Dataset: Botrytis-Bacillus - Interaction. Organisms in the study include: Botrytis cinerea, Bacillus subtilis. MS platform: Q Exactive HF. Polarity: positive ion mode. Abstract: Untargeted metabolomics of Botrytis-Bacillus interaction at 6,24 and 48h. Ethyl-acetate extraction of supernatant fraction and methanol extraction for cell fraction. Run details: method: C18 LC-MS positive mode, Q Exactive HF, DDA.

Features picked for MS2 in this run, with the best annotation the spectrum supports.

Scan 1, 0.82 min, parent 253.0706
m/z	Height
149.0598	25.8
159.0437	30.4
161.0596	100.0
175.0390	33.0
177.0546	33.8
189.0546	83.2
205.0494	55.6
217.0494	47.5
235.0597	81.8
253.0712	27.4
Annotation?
C12H13O6+; most likely C12H12O6 as [M+H]+. No structure assigned.
Fragment ions: 149.0598 C9H9O2+ (loss of C3H4O4); 159.0437 C10H7O2+ (loss of C2H6O4); 161.0596 C10H9O2+ (loss of C2H4O4); 175.0390 C10H7O3+ (loss of C2H6O3); 177.0546 C10H9O3+ (loss of C2H4O3); 189.0546 C11H9O3+ (loss of CH2O2 + H2O); 205.0494 C11H9O4+ (loss of CH4O2); 217.0494 C12H9O4+ (loss of 2 H2O); 235.0597 C12H11O5+ (loss of H2O); 253.0712 C12H13O6+ precursor

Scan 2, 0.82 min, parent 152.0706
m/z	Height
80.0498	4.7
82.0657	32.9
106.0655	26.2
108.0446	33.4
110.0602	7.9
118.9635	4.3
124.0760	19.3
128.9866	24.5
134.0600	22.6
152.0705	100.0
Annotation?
Composition C8H10NO2+; not identified further. May be an in-source fragment.
Fragment ions: 80.0498 C5H6N+ (loss of C3H4O2); 82.0657 C5H8N+ (loss of C3H2O2); 106.0655 C7H8N+ (loss of CH2O2); 108.0446 C6H6NO+ (loss of C2H4O); 110.0602 C6H8NO+ (loss of C2H2O); 124.0760 C7H10NO+ (loss of CO); 134.0600 C8H8NO+ (loss of H2O); 152.0705 C8H10NO2+ precursor

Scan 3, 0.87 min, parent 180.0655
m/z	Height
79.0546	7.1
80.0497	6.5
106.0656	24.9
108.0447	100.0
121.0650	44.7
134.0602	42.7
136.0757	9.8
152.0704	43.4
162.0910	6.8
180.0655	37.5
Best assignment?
Composition C9H10NO3+; not identified further.
Fragment ions: 79.0546 C6H7+ (loss of C3H3NO3); 80.0497 C5H6N+ (loss of C4H4O3); 106.0656 C7H8N+ (loss of C2H2O3); 108.0447 C6H6NO+ (loss of C3H4O2); 121.0650 C8H9O+ (loss of CHNO2); 134.0602 C8H8NO+ (loss of CH2O2); 136.0757 C8H10NO+ (loss of CO2); 152.0704 C8H10NO2+ (loss of CO); 180.0655 C9H10NO3+ precursor
Chance of each structure: 15% 2-[2-formyl-5-(hydroxymethyl)pyrrol-1-yl]propanoic acid, CC(C(=O)O)n1c(C=O)ccc1CO as [M+H-H2O]+ (in silico); 12% CC1C(=O)OCc2ccc(C=O)n21 as [M+H]+; 73% something else

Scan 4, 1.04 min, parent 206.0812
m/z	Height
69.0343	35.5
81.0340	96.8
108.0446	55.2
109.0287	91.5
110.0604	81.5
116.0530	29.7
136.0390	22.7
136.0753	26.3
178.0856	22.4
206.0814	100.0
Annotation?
Composition C11H12NO3+; not identified further.
Fragment ions: 69.0343 C4H5O+ (loss of C7H7NO2); 81.0340 C5H5O+ (loss of C6H7NO2); 108.0446 C6H6NO+ (loss of C5H6O2); 109.0287 C6H5O2+ (loss of C5H7NO); 110.0604 C6H8NO+ (loss of C5H4O2); 136.0390 C7H6NO2+ (loss of C4H6O); 136.0753 C8H10NO+ (loss of C3H2O2); 178.0856 C10H12NO2+ (loss of CO); 206.0814 C11H12NO3+ precursor
Chance of each structure for C11H11NO3 [M+H]+: 16% 1-(4-hydroxyphenyl)-3-methylpyrrolidine-2,5-dione, CC1CC(=O)N(c2ccc(O)cc2)C1=O; 3% 1-(4-hydroxyphenyl)piperidine-2,6-dione, O=C1CCCC(=O)N1c1ccc(O)cc1; 81% something else

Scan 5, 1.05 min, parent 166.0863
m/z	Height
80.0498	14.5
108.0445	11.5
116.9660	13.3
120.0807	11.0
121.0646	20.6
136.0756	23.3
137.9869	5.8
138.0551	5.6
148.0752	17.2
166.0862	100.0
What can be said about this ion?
Composition C9H12NO2+; not identified further.
Fragment ions: 80.0498 C5H6N+ (loss of C4H6O2); 108.0445 C6H6NO+ (loss of C3H6O); 120.0807 C8H10N+ (loss of CH2O2); 121.0646 C8H9O+ (loss of CH3NO); 136.0756 C8H10NO+ (loss of CH2O); 138.0551 C7H8NO2+ (loss of C2H4); 148.0752 C9H10NO+ (loss of H2O); 166.0862 C9H12NO2+ precursor

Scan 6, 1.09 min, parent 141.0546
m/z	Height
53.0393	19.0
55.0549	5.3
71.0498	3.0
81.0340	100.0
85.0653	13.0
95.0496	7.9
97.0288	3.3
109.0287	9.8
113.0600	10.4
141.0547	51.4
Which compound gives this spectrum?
C7H9O3+; most likely C7H8O3 as [M+H]+. No structure assigned.
Fragment ions: 53.0393 C4H5+ (loss of C3H4O3); 55.0549 C4H7+ (loss of C3H2O3); 81.0340 C5H5O+ (loss of C2H4O2); 85.0653 C5H9O+ (loss of C2O2); 95.0496 C6H7O+ (loss of CH2O2); 109.0287 C6H5O2+ (loss of CH4O); 113.0600 C6H9O2+ (loss of CO); 141.0547 C7H9O3+ precursor
Chance of each structure for C7H8O3 [M+H]+: 15% COCc1ccc(C=O)o1; 4% 4-methoxycyclohex-4-ene-1,2-dione, COC1=CCC(=O)C(=O)C1; 3% 4-methoxycyclohex-4-ene-1,3-dione, COC1=CCC(=O)CC1=O; 78% something else

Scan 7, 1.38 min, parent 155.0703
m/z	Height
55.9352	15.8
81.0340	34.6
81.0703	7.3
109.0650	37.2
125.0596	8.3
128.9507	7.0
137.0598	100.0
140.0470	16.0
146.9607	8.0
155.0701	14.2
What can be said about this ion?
C8H11O3+; most likely C8H10O3 as [M+H]+. No structure assigned.
Fragment ions: 81.0340 C5H5O+ (loss of C3H6O2); 81.0703 C6H9+ (loss of C2H2O3); 109.0650 C7H9O+ (loss of CH2O2); 125.0596 C7H9O2+ (loss of CH2O); 137.0598 C8H9O2+ (loss of H2O); 140.0470 C7H8O3+•; 155.0701 C8H11O3+ precursor

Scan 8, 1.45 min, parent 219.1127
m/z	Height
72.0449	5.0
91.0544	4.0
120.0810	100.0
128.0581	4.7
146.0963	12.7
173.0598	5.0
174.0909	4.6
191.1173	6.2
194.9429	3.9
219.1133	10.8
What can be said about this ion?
Composition C12H15N2O2+; not identified further. Likely class: Carboxylic acids and derivatives.
Fragment ions: 72.0449 C3H6NO+ (loss of C9H9NO); 120.0810 C8H10N+ (loss of C4H5NO2); 146.0963 C10H12N+ (loss of C2H3NO2); 173.0598 C11H9O2+ (loss of CH6N2); 174.0909 C11H12NO+ (loss of CH3NO); 191.1173 C11H15N2O+ (loss of CO); 219.1133 C12H15N2O2+ precursor
Chance of each structure for C12H14N2O2 [M+H]+: 46% Cyclo(L-Phe-Ala), CC1NC(=O)C(Cc2ccccc2)NC1=O; 54% something else

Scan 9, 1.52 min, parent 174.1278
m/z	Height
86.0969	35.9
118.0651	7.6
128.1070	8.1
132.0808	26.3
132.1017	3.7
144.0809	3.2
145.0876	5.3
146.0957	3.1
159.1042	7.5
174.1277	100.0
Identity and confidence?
Composition C12H16N+; not identified further.
Fragment ions: 86.0969 C5H12N+ (loss of C7H4); 118.0651 C8H8N+ (loss of C4H8); 132.0808 C9H10N+ (loss of C3H6); 144.0809 C10H10N+ (loss of C2H6); 146.0957 C10H12N+ (loss of C2H4); 159.1042 C11H13N+•; 174.1277 C12H16N+ precursor
Chance of each structure for C12H15N [M+H]+: 36% 2,2,4-Trimethyl-1,2-dihydroquinoline, CC1=CC(C)(C)Nc2ccccc21; 64% something else

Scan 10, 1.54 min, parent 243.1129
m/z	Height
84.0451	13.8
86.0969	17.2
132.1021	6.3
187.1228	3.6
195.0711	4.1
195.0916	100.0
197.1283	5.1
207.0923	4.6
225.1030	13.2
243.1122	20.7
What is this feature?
C14H15N2O2+; most likely C14H14N2O2 as [M+H]+. No structure assigned.
Fragment ions: 84.0451 C4H6NO+ (loss of C10H9NO); 195.0916 C13H11N2+ (loss of CH4O2); 207.0923 C14H11N2+ (loss of 2 H2O); 225.1030 C14H13N2O+ (loss of H2O); 243.1122 C14H15N2O2+ precursor
Chance of each structure for C14H14N2O2 [M+H]+: 48% Fusarindole C, OCCC(O)c1nccc2c1[nH]c1ccccc12; 3% [3-(hydroxymethyl)-9-methylpyrido[3,4-b]indol-4-yl]methanol, Cn1c2ccccc2c2c(CO)c(CO)ncc21; 49% something else

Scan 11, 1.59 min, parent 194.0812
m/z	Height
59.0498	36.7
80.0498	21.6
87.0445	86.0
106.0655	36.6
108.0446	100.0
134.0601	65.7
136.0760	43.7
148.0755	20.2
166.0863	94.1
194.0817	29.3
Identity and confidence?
Composition C10H12NO3+; not identified further.
Fragment ions: 59.0498 C3H7O+ (loss of C7H5NO2); 80.0498 C5H6N+ (loss of C5H6O3); 87.0445 C4H7O2+ (loss of C6H5NO); 106.0655 C7H8N+ (loss of C3H4O3); 108.0446 C6H6NO+ (loss of C4H6O2); 134.0601 C8H8NO+ (loss of C2H4O2); 136.0760 C8H10NO+ (loss of C2H2O2); 148.0755 C9H10NO+ (loss of CH2O2); 166.0863 C9H12NO2+ (loss of CO); 194.0817 C10H12NO3+ precursor
Chance of each structure: 19% 4-[2-formyl-5-(hydroxymethyl)pyrrol-1-yl]butanoic acid, O=Cc1ccc(CO)n1CCCC(=O)O as [M+H-H2O]+; 4% CCC1C(=O)OCc2ccc(C=O)n21 as [M+H]+; 77% something else

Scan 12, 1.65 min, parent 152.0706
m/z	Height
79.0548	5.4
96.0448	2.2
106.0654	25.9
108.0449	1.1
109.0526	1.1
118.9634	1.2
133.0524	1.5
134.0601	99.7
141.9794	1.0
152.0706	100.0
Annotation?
C8H10NO2+; most likely C8H9NO2 as [M+H]+. No structure assigned.
Fragment ions: 79.0548 C6H7+ (loss of C2H3NO2); 106.0654 C7H8N+ (loss of CH2O2); 134.0601 C8H8NO+ (loss of H2O); 152.0706 C8H10NO2+ precursor

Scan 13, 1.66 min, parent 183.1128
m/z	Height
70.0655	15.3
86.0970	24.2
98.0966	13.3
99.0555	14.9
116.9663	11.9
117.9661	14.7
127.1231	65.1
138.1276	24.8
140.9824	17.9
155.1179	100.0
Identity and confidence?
Composition C9H15N2O2+; not identified further. Likely class: Carboxylic acids and derivatives.
Fragment ions: 70.0655 C4H8N+ (loss of C5H7NO2); 86.0970 C5H12N+ (loss of C4H3NO2); 98.0966 C6H12N+ (loss of C3H3NO2); 99.0555 C4H7N2O+ (loss of C5H8O); 127.1231 C7H15N2+ (loss of C2O2); 155.1179 C8H15N2O+ (loss of CO)
Chance of each structure for C9H14N2O2 [M+H]+: 22% Cyclo(dehydroala-Leu), C=C1NC(=O)C(CC(C)C)NC1=O; 4% Cyclo-(dehydroAla-Ile), C=C1NC(=O)C(C(C)CC)NC1=O; 74% something else

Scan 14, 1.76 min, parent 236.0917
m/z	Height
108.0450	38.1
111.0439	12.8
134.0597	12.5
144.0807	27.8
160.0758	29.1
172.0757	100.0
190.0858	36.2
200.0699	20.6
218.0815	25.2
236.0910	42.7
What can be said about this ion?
Composition C12H14NO4+; not identified further.
Fragment ions: 108.0450 C6H6NO+ (loss of C6H8O3); 111.0439 C6H7O2+ (loss of C6H7NO2); 134.0597 C8H8NO+ (loss of C4H6O3); 144.0807 C10H10N+ (loss of C2H4O4); 160.0758 C10H10NO+ (loss of C2H4O3); 172.0757 C11H10NO+ (loss of CH2O2 + H2O); 190.0858 C11H12NO2+ (loss of CH2O2); 218.0815 C12H12NO3+ (loss of H2O); 236.0910 C12H14NO4+ precursor

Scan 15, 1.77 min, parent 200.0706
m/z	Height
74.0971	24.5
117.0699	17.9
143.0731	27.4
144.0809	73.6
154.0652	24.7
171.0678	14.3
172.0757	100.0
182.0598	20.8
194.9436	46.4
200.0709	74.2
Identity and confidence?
Composition C12H10NO2+; not identified further.
Fragment ions: 117.0699 C9H9+ (loss of C3HNO2); 143.0731 C10H9N+•; 144.0809 C10H10N+ (loss of C2O2); 154.0652 C11H8N+ (loss of CH2O2); 171.0678 C11H9NO+•; 172.0757 C11H10NO+ (loss of CO); 182.0598 C12H8NO+ (loss of H2O); 200.0709 C12H10NO2+ precursor

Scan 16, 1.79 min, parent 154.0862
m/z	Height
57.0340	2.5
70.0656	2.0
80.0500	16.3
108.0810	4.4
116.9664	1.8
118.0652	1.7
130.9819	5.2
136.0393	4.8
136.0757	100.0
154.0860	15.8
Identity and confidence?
C8H12NO2+; most likely C8H11NO2 as [M+H]+. No structure assigned.
Fragment ions: 80.0500 C5H6N+ (loss of C3H6O2); 108.0810 C7H10N+ (loss of CH2O2); 136.0757 C8H10NO+ (loss of H2O); 154.0860 C8H12NO2+ precursor
Chance of each structure for C8H11NO2 [M+H]+: 7% 1-[5-(hydroxymethyl)-1H-pyrrol-2-yl]propan-1-one, CCC(=O)c1ccc(CO)[nH]1; 4% 4-(1H-pyrrol-2-yl)butanoic acid, O=C(O)CCCc1ccc[nH]1; 89% something else

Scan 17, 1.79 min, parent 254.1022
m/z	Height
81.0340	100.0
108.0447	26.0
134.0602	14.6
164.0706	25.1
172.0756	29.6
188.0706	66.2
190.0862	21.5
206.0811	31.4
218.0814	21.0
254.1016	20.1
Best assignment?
C12H16NO5+; most likely C12H15NO5 as [M+H]+. No structure assigned.
Fragment ions: 81.0340 C5H5O+ (loss of C7H11NO4); 108.0447 C6H6NO+ (loss of C6H10O4); 134.0602 C8H8NO+ (loss of C4H8O4); 164.0706 C9H10NO2+ (loss of C3H6O3); 172.0756 C11H10NO+ (loss of CH6O4); 188.0706 C11H10NO2+ (loss of CH6O3); 190.0862 C11H12NO2+ (loss of CH2O2 + H2O); 206.0811 C11H12NO3+ (loss of CH4O2); 218.0814 C12H12NO3+ (loss of 2 H2O); 254.1016 C12H16NO5+ precursor
Chance of each structure for C12H15NO5 [M+H]+: 27% O=Cc1ccc2n1CC1(CC(O)C(CO)O1)OC2; 15% O=Cc1ccc2n1CC1(CC(O)C(O)CO1)OC2; 5% O=Cc1ccc2n1CC1(CC2)OC(O)C(CO)O1; 53% something else

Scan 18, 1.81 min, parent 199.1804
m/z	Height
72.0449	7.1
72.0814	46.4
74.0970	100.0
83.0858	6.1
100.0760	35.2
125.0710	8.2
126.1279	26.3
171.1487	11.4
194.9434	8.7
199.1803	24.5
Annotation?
C11H23N2O+; most likely C11H22N2O as [M+H]+. No structure assigned. Likely class: Organic carbonic acids and derivatives.
Fragment ions: 72.0449 C3H6NO+ (loss of C8H17N); 72.0814 C4H10N+ (loss of C7H13NO); 74.0970 C4H12N+ (loss of C7H11NO); 83.0858 C6H11+ (loss of C5H12N2O); 100.0760 C5H10NO+ (loss of C6H13N); 126.1279 C8H16N+ (loss of C3H7NO); 171.1487 C9H19N2O+ (loss of C2H4); 199.1803 C11H23N2O+ precursor
Chance of each structure for C11H22N2O [M+H]+: 41% 3-cyclohexyl-1,1-diethylurea, CCN(CC)C(=O)NC1CCCCC1; 59% something else

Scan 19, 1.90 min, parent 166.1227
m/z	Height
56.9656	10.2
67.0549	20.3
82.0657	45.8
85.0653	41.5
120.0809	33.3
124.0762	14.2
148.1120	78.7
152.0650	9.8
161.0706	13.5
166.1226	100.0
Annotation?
Composition C10H16NO+; not identified further.
Fragment ions: 67.0549 C5H7+ (loss of C5H9NO); 82.0657 C5H8N+ (loss of C5H8O); 85.0653 C5H9O+ (loss of C5H7N); 120.0809 C8H10N+ (loss of C2H6O); 124.0762 C7H10NO+ (loss of C3H6); 148.1120 C10H14N+ (loss of H2O); 166.1226 C10H16NO+ precursor

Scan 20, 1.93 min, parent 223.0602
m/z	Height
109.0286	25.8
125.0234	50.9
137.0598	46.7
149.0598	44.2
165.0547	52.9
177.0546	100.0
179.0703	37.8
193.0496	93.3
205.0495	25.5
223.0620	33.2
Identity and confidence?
Composition C11H11O5+; not identified further.
Fragment ions: 109.0286 C6H5O2+ (loss of C5H6O3); 125.0234 C6H5O3+ (loss of C5H6O2); 137.0598 C8H9O2+ (loss of C3H2O3); 149.0598 C9H9O2+ (loss of C2H2O3); 165.0547 C9H9O3+ (loss of C2H2O2); 177.0546 C10H9O3+ (loss of CH2O2); 179.0703 C10H11O3+ (loss of CO2); 193.0496 C10H9O4+ (loss of CH2O); 205.0495 C11H9O4+ (loss of H2O); 223.0620 C11H11O5+ precursor
